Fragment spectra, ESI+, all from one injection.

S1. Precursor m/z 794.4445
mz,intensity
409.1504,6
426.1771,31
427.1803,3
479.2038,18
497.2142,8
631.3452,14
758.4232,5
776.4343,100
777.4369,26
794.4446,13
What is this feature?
Not annotated. Observed at 277 s.

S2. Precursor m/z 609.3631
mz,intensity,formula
105.0699,100,C8H9+
119.0855,62,C9H11+
121.0648,58,C8H9O+
131.0855,78,C10H11+
133.1011,71,C10H13+
143.0855,56,C11H11+
145.1011,93,C11H13+
177.0910,59,C11H13O2+
223.1328,73,C13H19O3+
293.1745,79,C17H25O4+
Best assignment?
The ion is C33H53O10+. Confidence 0.96. Observed at 279 s.

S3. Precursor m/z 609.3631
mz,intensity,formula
105.0699,87,C8H9+
117.0698,46,C9H9+
131.0856,58,C10H11+
133.1011,51,C10H13+
145.1011,67,C11H13+
177.0911,60,C11H13O2+
223.1327,76,C13H19O3+
293.1744,100,C17H25O4+
590.3344,58,
591.3363,51,
Best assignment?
The ion is C33H53O10+. Confidence 0.96. Observed at 298 s.

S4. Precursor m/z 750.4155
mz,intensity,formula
237.0981,17,
290.1245,12,
364.1402,12,
380.1350,10,
381.1388,10,
382.1510,96,
435.1774,63,
605.3657,20,
732.4077,42,C40H52F2N7O4+
750.4171,100,C40H54F2N7O5+ precursor
Best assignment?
Level 4: C40H53F2N7O5 | [M+H]+. Observed at 298 s.

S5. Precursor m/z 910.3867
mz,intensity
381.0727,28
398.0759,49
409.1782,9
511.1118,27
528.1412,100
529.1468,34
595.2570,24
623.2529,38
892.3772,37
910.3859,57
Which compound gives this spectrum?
No confident match or formula. Observed at 307 s.

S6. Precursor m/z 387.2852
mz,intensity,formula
161.0921,4,
182.1539,5,C11H20NO+
196.1696,5,C12H22NO+
217.1952,9,
235.2057,14,C16H27O+
252.2322,70,C16H30NO+
253.2356,7,
280.2271,100,C17H30NO2+
281.2305,10,
What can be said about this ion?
Likely formula C20H38N2O5 ([M+H]+, ion C20H39N2O5+). Likely class: Carboxylic acids and derivatives. Confidence 0.92. Observed at 309 s.
Candidates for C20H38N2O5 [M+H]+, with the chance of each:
CCCCCCCCCCCC(O)CC(=O)NC(C)C(=O)NC(C)C(=O)O (in silico), p=17%
something else, p=83%

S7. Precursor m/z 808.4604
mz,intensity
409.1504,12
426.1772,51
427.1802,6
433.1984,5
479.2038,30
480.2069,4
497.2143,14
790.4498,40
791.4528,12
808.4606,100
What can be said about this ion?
No annotation. Observed at 311 s.

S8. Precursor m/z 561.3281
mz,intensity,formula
113.0711,7,C5H9N2O+
114.0550,12,C5H8NO2+
131.0816,52,C5H11N2O2+
146.0602,7,C9H8NO+
159.0918,9,C10H11N2+
188.0706,100,C11H10NO2+
205.0973,58,C11H13N2O2+
311.2329,46,C17H31N2O3+
339.2280,85,C18H31N2O4+
340.2316,10,
What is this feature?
Likely formula C29H44N4O7 ([M+H]+, ion C29H45N4O7+). Confidence 0.98. Observed at 319 s.

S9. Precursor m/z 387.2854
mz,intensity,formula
161.0920,10,C6H13N2O3+
191.1797,5,C14H23+
209.1901,5,C14H25O+
226.2166,7,C14H28NO+
252.2322,100,C16H30NO+
253.2357,13,
280.2272,62,C17H30NO2+
281.2303,7,
298.2377,68,C17H32NO3+
299.2409,8,
What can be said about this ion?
Likely formula C20H38N2O5 ([M+H]+, ion C20H39N2O5+). Likely class: Carboxylic acids and derivatives. Confidence 0.94. Observed at 319 s.
Candidates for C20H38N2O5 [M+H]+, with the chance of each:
CCCCCCCCCCCC(O)CC(=O)NC(C)C(=O)NC(C)C(=O)O (in silico), p=17%
something else, p=83%

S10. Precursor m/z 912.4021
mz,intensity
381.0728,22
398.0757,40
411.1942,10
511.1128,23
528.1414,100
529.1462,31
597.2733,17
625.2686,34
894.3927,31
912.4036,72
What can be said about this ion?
No annotation. Observed at 323 s.

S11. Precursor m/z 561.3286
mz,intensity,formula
113.0710,7,C5H9N2O+
114.0550,13,C5H8NO2+
131.0816,43,C5H11N2O2+
159.0917,8,C10H11N2+
188.0706,100,C11H10NO2+
189.0739,7,
205.0972,54,C11H13N2O2+
311.2330,39,C17H31N2O3+
339.2280,70,C18H31N2O4+
340.2315,10,
Which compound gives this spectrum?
Likely formula C29H44N4O7 ([M+H]+, ion C29H45N4O7+). Confidence 0.98. Observed at 324 s.

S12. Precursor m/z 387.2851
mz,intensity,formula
105.0700,13,C8H9+
123.0804,5,C8H11O+
161.0921,5,C6H13N2O3+
228.1015,4,
252.2321,100,C16H30NO+
253.2356,11,
280.2271,78,C17H30NO2+
281.2310,7,
298.2376,31,C17H32NO3+
343.2378,14,
Best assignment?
Likely formula C20H38N2O5 ([M+H]+, ion C20H39N2O5+). Likely class: Carboxylic acids and derivatives. Confidence 0.94. Observed at 330 s.
Candidates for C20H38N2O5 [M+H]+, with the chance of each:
CCCCCCCCCCCC(O)CC(=O)NC(C)C(=O)NC(C)C(=O)O (in silico), p=17%
something else, p=83%

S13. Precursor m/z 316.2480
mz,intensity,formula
109.1012,22,C8H13+
111.0440,9,C6H7O2+
121.1012,14,C9H13+
123.0805,7,C8H11O+
135.1168,20,C10H15+
191.1794,25,C14H23+
209.1901,29,C14H25O+
252.2323,16,C16H30NO+
298.2376,100,C17H32NO3+
299.2415,8,
What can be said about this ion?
The ion is C17H34NO4+. Confidence 1.00. Observed at 334 s.

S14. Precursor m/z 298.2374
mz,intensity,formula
109.1012,78,C8H13+
121.1012,58,C9H13+
123.0805,17,C8H11O+
123.1169,19,C9H15+
135.1167,70,C10H15+
149.1326,18,C11H17+
191.1794,48,C14H23+
209.1900,46,C14H25O+
252.2318,23,C16H30NO+
298.2376,100,C17H32NO3+ precursor
What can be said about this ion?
The ion is C17H32NO3+. Confidence 1.00. May be an in-source fragment of S13. Observed at 335 s.

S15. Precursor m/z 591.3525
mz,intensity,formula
105.0699,100,C8H9+
107.0491,60,C7H7O+
119.0856,55,C9H11+
121.0648,61,C8H9O+
131.0856,81,C10H11+
133.1012,66,C10H13+
143.0856,49,C11H11+
227.1431,71,C16H19O+
265.1588,61,C19H21O+
293.1747,54,C17H25O4+
Best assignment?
Tentative composition C33H51O9+. Confidence 0.82. Observed at 341 s.

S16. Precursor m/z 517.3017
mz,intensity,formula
113.0709,7,C5H9N2O+
114.0551,9,C5H8NO2+
131.0816,42,C5H11N2O2+
146.0597,5,C9H8NO+
159.0916,7,C10H11N2+
188.0706,100,C11H10NO2+
189.0741,6,
205.0972,38,C11H13N2O2+
285.2174,15,C15H29N2O3+
313.2123,19,C16H29N2O4+
Identity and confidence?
Likely formula C27H40N4O6 ([M+H]+, ion C27H41N4O6+). Confidence 0.99. Observed at 370 s.

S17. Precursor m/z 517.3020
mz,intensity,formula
113.0708,5,C5H9N2O+
114.0550,9,C5H8NO2+
131.0815,37,C5H11N2O2+
146.0602,6,C9H8NO+
188.0706,100,C11H10NO2+
189.0740,8,
205.0972,40,C11H13N2O2+
285.2173,21,C15H29N2O3+
313.2122,21,C16H29N2O4+
314.2152,4,
Annotation?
Likely formula C27H40N4O6 ([M+H]+, ion C27H41N4O6+). Likely class: Carboxylic acids and derivatives. Confidence 0.99. Observed at 375 s.

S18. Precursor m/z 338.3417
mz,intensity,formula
109.1012,29,C8H13+
111.1169,33,C8H15+
114.0915,23,C6H12NO+
121.1012,29,C9H13+
135.1168,30,C10H15+
149.1326,28,C11H17+
209.0785,32,
303.3044,57,C22H39+
321.3152,62,C22H41O+
338.3416,100,C22H44NO+ precursor
What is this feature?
Tentative: FA 22:1 amide (C22H43NO, [M+H]+). Observed at 506 s.

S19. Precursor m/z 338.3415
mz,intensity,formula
109.1012,35,C8H13+
111.1168,33,C8H15+
121.1011,25,C9H13+
123.1169,26,C9H15+
135.1168,34,C10H15+
149.1326,30,C11H17+
163.1482,22,C12H19+
303.3047,59,C22H39+
321.3153,61,C22H41O+
338.3419,100,C22H44NO+ precursor
Best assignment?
[M+H]+ of C22H43NO. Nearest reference: FA 22:1 amide; the fit is partial. Class: fatty acid amide. Observed at 511 s.

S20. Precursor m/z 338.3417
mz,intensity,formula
109.1012,28,C8H13+
111.1169,27,C8H15+
114.0914,22,C6H12NO+
121.1012,25,C9H13+
123.1169,19,C9H15+
135.1169,40,C10H15+
149.1326,24,C11H17+
303.3047,57,C22H39+
321.3153,64,C22H41O+
338.3417,100,C22H44NO+ precursor
Identity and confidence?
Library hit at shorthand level: FA 22:1 amide | C22H43NO | [M+H]+. Observed at 532 s.

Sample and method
Species: Streptomyces sp.
Acquired on: Q Exactive
Study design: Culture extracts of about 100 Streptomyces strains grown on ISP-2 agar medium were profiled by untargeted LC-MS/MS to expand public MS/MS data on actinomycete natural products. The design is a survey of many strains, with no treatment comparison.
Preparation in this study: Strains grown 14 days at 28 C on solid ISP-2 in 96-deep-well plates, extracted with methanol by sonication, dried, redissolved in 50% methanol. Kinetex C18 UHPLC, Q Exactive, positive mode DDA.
Time: 14 days
Material: culture extract
Extract: methanol
Method: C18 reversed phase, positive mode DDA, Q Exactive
Medium: ISP-2 agar
Data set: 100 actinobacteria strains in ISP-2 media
